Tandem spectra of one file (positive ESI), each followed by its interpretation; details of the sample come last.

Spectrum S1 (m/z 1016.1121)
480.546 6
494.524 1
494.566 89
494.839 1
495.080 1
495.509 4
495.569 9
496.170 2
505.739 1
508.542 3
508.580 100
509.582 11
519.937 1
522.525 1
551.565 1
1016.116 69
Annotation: Unknown. Elutes at 8.5 min.

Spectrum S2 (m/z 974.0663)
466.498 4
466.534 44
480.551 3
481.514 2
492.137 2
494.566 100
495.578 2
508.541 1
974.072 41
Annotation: Unassigned. Elutes at 8.3 min.

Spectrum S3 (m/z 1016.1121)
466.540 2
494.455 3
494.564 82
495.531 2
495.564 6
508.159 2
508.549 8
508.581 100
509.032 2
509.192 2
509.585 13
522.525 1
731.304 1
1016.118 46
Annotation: No confident match or formula. Elutes at 8.4 min.

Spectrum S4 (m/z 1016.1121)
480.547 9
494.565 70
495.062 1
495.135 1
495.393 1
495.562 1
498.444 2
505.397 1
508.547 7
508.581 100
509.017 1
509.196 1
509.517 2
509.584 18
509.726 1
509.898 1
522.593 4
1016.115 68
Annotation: No confident match or formula. Elutes at 8.7 min.

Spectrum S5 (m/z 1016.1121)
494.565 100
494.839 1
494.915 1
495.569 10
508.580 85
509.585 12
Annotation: Unknown. Elutes at 8.5 min.

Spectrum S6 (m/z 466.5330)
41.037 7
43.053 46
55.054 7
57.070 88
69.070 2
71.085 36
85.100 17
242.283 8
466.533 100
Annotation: Ion formula C32H68N+; adduct and structure open. Class: Organonitrogen compounds. Elutes at 8.3 min.
Fragment ions: m/z 466.533 precursor | m/z 242.283 C16H36N+ | m/z 85.100 C6H13+ | m/z 71.085 C5H11+ | m/z 57.070 C4H9+ | m/z 55.054 C4H7+ | m/z 43.053 C3H7+

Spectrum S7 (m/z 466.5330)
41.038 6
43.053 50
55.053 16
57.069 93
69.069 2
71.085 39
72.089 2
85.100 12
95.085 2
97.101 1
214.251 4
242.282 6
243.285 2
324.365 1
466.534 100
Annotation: Ion formula C32H68N+; adduct and structure open. Class: Organonitrogen compounds. Elutes at 8.4 min.
Fragment ions: m/z 466.534 precursor | m/z 71.085 C5H11+ | m/z 57.069 C4H9+ | m/z 55.053 C4H7+ | m/z 43.053 C3H7+ | m/z 41.038 C3H5+

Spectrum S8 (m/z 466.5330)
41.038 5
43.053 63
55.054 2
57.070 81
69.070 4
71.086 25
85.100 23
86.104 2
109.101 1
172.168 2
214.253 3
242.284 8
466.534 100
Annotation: Ion formula C32H68N+; adduct and structure open. Class: Organonitrogen compounds. Elutes at 8.3 min.
Fragment ions: m/z 466.534 precursor | m/z 242.284 C16H36N+ | m/z 85.100 C6H13+ | m/z 71.086 C5H11+ | m/z 69.070 C5H9+ | m/z 57.070 C4H9+ | m/z 43.053 C3H7+ | m/z 41.038 C3H5+

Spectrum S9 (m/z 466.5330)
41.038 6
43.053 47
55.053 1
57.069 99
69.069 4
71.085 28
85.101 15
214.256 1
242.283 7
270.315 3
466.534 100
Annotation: Ion formula C32H68N+; adduct and structure open. Elutes at 8.2 min.
Fragment ions: m/z 466.534 precursor | m/z 242.283 C16H36N+ | m/z 85.101 C6H13+ | m/z 71.085 C5H11+ | m/z 69.069 C5H9+ | m/z 57.069 C4H9+ | m/z 43.053 C3H7+ | m/z 41.038 C3H5+

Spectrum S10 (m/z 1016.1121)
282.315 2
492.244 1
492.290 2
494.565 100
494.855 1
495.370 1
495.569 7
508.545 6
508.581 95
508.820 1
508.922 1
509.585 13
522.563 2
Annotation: Not annotated. Elutes at 8.5 min.

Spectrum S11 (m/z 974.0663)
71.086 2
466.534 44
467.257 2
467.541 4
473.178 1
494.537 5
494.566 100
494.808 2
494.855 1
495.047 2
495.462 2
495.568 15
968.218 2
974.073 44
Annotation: Unassigned. Elutes at 8.3 min.

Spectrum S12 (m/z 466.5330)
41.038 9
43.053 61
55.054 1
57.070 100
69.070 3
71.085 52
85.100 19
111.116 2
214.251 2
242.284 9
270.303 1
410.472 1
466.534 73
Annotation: Ion formula C32H68N+; adduct and structure open. Class: Organonitrogen compounds. Elutes at 8.4 min.
Fragment ions: m/z 466.534 precursor | m/z 242.284 C16H36N+ | m/z 85.100 C6H13+ | m/z 71.085 C5H11+ | m/z 57.070 C4H9+ | m/z 43.053 C3H7+ | m/z 41.038 C3H5+

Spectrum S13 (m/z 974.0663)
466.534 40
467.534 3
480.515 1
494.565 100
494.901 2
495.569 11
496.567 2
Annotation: Not annotated. Elutes at 8.3 min.

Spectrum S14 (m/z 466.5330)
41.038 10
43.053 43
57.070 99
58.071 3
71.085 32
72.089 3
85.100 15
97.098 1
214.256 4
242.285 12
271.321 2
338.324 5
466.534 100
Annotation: Ion formula C32H68N+; adduct and structure open. Elutes at 8.5 min.
Fragment ions: m/z 466.534 precursor | m/z 242.285 C16H36N+ | m/z 85.100 C6H13+ | m/z 71.085 C5H11+ | m/z 57.070 C4H9+ | m/z 43.053 C3H7+ | m/z 41.038 C3H5+

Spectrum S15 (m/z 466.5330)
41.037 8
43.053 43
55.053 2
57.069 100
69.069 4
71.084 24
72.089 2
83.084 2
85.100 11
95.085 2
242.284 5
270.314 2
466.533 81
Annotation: Ion formula C32H68N+; adduct and structure open. Class: Organonitrogen compounds. Elutes at 8.5 min.
Fragment ions: m/z 466.533 precursor | m/z 242.284 C16H36N+ | m/z 71.084 C5H11+ | m/z 69.069 C5H9+ | m/z 57.069 C4H9+ | m/z 43.053 C3H7+

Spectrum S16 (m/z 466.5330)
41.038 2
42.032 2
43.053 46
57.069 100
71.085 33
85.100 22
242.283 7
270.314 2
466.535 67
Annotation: Ion formula C32H68N+; adduct and structure open. Class: Organonitrogen compounds. Elutes at 8.3 min.
Fragment ions: m/z 466.535 precursor | m/z 242.283 C16H36N+ | m/z 85.100 C6H13+ | m/z 71.085 C5H11+ | m/z 57.069 C4H9+ | m/z 43.053 C3H7+

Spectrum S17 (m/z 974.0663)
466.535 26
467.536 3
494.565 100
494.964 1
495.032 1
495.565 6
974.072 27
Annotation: No confident match or formula. Elutes at 8.2 min.

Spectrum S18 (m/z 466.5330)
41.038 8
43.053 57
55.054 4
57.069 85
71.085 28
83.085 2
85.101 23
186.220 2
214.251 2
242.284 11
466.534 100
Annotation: Ion formula C32H68N+; adduct and structure open. Class: Organonitrogen compounds. Elutes at 8.2 min.
Fragment ions: m/z 466.534 precursor | m/z 242.284 C16H36N+ | m/z 85.101 C6H13+ | m/z 71.085 C5H11+ | m/z 57.069 C4H9+ | m/z 55.054 C4H7+ | m/z 43.053 C3H7+ | m/z 41.038 C3H5+

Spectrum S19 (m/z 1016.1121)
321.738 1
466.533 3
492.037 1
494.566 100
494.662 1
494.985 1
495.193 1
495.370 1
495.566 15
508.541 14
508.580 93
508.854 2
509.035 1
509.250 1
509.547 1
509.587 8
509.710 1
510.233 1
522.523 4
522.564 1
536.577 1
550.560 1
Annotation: Unknown. Elutes at 8.4 min.

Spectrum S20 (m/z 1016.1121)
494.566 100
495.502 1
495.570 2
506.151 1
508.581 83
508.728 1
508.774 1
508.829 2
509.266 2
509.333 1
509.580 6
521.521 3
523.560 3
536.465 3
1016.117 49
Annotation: No annotation. Elutes at 8.5 min.

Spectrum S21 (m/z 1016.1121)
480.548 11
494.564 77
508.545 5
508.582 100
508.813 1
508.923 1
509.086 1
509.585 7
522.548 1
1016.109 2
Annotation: Unassigned. Elutes at 8.7 min.

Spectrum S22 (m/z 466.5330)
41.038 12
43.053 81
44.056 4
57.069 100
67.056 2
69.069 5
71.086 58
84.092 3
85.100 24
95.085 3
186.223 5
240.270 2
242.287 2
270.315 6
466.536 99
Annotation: Ion formula C32H68N+; adduct and structure open. Class: Organonitrogen compounds. Elutes at 8.6 min.
Fragment ions: m/z 466.536 precursor | m/z 270.315 C18H40N+ | m/z 71.086 C5H11+ | m/z 69.069 C5H9+ | m/z 57.069 C4H9+ | m/z 43.053 C3H7+ | m/z 41.038 C3H5+

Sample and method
Organism or sample type: Phaeobacter piscinae
Acquired on: 6540 Q-TOF LC/MS
Study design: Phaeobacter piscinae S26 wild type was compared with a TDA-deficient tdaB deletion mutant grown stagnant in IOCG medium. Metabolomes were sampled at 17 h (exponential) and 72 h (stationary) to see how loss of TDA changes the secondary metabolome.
Sample: time: 17 h; genome: PRJNA266107; strain: S26
Dataset: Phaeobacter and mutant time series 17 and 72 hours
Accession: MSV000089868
